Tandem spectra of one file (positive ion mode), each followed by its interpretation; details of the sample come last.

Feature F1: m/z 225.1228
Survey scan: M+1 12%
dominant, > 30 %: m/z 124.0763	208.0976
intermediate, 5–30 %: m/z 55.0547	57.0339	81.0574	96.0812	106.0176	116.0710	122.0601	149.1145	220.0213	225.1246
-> Likely formula C11H16N2O3 ([M+H]+, ion C11H17N2O3+). RT 4.9 min. Collision energy 53.
Peak formulas, by exact mass: 225.1246 precursor; 208.0976 C11H14NO3+ loss of NH3; 124.0763 C7H10NO+; 122.0601 C7H8NO+; 116.0710 C5H10NO2+; 96.0812 C6H10N+; 57.0339 C3H5O+; 55.0547 C4H7+

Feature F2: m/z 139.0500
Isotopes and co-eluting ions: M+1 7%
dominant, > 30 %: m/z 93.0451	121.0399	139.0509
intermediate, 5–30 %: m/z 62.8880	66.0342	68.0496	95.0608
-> [M+H]+ of Urocanic acid (C6H6N2O2); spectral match. O=C(O)C=Cc1cnc[nH]1. Belongs to Organoheterocyclic compounds > Azoles. RT 5.0 min. Collision energy 53.
Peak formulas, by exact mass: 139.0509 precursor; 121.0399 C6H5N2O+ loss of H2O; 95.0608 C5H7N2+ loss of CO2; 93.0451 C5H5N2+ loss of CH2O2; 68.0496 C4H6N+ loss of C2HNO2; 66.0342 C4H4N+ loss of C2H3NO2

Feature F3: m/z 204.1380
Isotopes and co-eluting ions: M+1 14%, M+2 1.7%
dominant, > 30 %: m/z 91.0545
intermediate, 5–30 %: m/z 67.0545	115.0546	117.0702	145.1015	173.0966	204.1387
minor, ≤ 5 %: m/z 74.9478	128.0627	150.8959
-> Ion formula C13H18NO+; adduct and structure open. RT 5.0 min. Collision energy 53.
Peak formulas, by exact mass: 204.1387 precursor; 173.0966 C12H13O+ loss of CH5N; 145.1015 C11H13+ loss of C2H5NO; 117.0702 C9H9+ loss of C4H9NO; 115.0546 C9H7+ loss of C4H11NO; 91.0545 C7H7+; 67.0545 C5H7+

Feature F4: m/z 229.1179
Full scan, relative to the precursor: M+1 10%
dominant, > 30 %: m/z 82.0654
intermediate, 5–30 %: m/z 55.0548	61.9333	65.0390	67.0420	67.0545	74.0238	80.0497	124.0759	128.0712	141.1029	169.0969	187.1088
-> Ion formula C10H17N2O4+; adduct and structure open. Likely class: Carboxylic acids and derivatives. RT 5.1 min. Collision energy 53.
Peak formulas, by exact mass: 187.1088 C8H15N2O3+ loss of C2H2O; 169.0969 C8H13N2O2+ loss of C2H4O2; 141.1029 C7H13N2O+ loss of C3H4O3; 128.0712 C6H10NO2+; 124.0759 C7H10NO+; 82.0654 C5H8N+; 80.0497 C5H6N+; 74.0238 C2H4NO2+; 67.0545 C5H7+; 65.0390 C5H5+; 55.0548 C4H7+

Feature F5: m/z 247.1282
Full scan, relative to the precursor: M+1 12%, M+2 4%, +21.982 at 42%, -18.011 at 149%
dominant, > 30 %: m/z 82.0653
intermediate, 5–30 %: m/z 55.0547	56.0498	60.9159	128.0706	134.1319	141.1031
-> Ion formula C10H19N2O5+; adduct and structure open. RT 5.1 min. Collision energy 53.
Peak formulas, by exact mass: 141.1031 C7H13N2O+; 128.0706 C6H10NO2+; 82.0653 C5H8N+; 56.0498 C3H6N+; 55.0547 C4H7+

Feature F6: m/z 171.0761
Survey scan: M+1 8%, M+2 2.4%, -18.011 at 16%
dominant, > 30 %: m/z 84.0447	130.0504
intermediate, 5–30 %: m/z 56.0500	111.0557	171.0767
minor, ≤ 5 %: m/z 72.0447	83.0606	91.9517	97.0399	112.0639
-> Ion formula C7H11N2O3+; adduct and structure open. RT 5.2 min. Collision energy 53.
Peak formulas, by exact mass: 171.0767 precursor; 130.0504 C5H8NO3+ loss of C2H3N; 111.0557 C5H7N2O+ loss of C2H4O2; 84.0447 C4H6NO+ loss of C3H5NO2; 56.0500 C3H6N+

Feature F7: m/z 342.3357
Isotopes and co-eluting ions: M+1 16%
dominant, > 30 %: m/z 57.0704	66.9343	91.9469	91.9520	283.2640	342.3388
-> Ion formula C21H44NO2+; adduct and structure open. RT 5.2 min. Collision energy 53.
Possible structures for C21H44NO2 [M]+ (probability): hexadecanoylcholine, CCCCCCCCCCCCCCCC(=O)OCC[N+](C)(C)C 16%; none of these 84%
Peak formulas, by exact mass: 342.3388 precursor; 283.2640 C18H35O2+ loss of C3H9N; 57.0704 C4H9+

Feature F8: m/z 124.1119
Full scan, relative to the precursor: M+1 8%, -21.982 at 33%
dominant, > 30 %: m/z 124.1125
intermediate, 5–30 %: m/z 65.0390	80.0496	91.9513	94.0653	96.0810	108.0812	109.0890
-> Ion formula C8H14N+; adduct and structure open. RT 5.2 min. Collision energy 53.
Peak formulas, by exact mass: 124.1125 precursor; 108.0812 C7H10N+ loss of CH4; 96.0810 C6H10N+ loss of C2H4; 94.0653 C6H8N+ loss of C2H6; 80.0496 C5H6N+ loss of C3H8; 65.0390 C5H5+ loss of C3H9N

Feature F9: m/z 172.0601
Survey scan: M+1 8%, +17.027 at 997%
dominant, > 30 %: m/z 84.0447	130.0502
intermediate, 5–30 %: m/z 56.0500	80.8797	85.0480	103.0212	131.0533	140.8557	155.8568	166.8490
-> Ion formula C7H10NO4+; adduct and structure open. RT 5.2 min. Collision energy 53.
Possible structures (probability): 1-acetyl-5-oxopyrrolidine-2-carboxylic acid, CC(=O)N1C(=O)CCC1C(=O)O as [M+H]+ 12%; N-acetyl-dl-glutamic acid, CC(=O)NC(CCC(=O)O)C(=O)O as [M+H-H2O]+ 3%; none of these 85%
Peak formulas, by exact mass: 130.0502 C5H8NO3+ loss of C2H2O; 84.0447 C4H6NO+ loss of C3H4O3; 56.0500 C3H6N+

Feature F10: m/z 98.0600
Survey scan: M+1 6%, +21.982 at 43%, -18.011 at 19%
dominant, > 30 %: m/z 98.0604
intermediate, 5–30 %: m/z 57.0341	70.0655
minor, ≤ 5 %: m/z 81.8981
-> Ion formula C5H8NO+; adduct and structure open. RT 5.3 min. Collision energy 53.
Peak formulas, by exact mass: 98.0604 precursor; 70.0655 C4H8N+ loss of CO; 57.0341 C3H5O+ loss of C2H3N

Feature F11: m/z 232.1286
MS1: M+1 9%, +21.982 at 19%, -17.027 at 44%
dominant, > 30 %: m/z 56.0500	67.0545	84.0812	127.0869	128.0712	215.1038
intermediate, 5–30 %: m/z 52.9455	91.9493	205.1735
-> Likely formula C9H17N3O4 ([M+H]+, ion C9H18N3O4+). Likely class: Carboxylic acids and derivatives. RT 5.3 min. Collision energy 53.
Possible structures (probability): N-acetylhomocitrulline, CC(=O)NC(CCCCNC(N)=O)C(=O)O as [M+H]+ 35%; N6-[(2-Propynyloxy)carbonyl]-lysine, C#COC(=O)NCCCCC(N)C(=O)O as [M+NH4]+ 3%; none of these 62%
Peak formulas, by exact mass: 215.1038 C9H15N2O4+ loss of NH3; 128.0712 C6H10NO2+; 127.0869 C6H11N2O+; 84.0812 C5H10N+; 67.0545 C5H7+; 56.0500 C3H6N+

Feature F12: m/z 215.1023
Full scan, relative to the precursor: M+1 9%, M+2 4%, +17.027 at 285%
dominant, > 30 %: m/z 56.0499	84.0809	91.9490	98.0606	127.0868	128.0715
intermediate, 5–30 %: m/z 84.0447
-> Ion formula C9H15N2O4+; adduct and structure open. Likely class: Carboxylic acids and derivatives. RT 5.4 min. Collision energy 53.
Peak formulas, by exact mass: 128.0715 C6H10NO2+ loss of C3H5NO2; 127.0868 C6H11N2O+ loss of C3H4O3; 98.0606 C5H8NO+; 84.0809 C5H10N+; 84.0447 C4H6NO+; 56.0499 C3H6N+

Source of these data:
Source: Rattus norvegicus
MS platform: Thermo Q Exactive Orbitrap
Material: serum
Treatment: fluoxetine
Time: 3 weeks treatment
Health: control (group housed)
Dose: 15 mg/kg/day
Sample: group: Control
Dataset: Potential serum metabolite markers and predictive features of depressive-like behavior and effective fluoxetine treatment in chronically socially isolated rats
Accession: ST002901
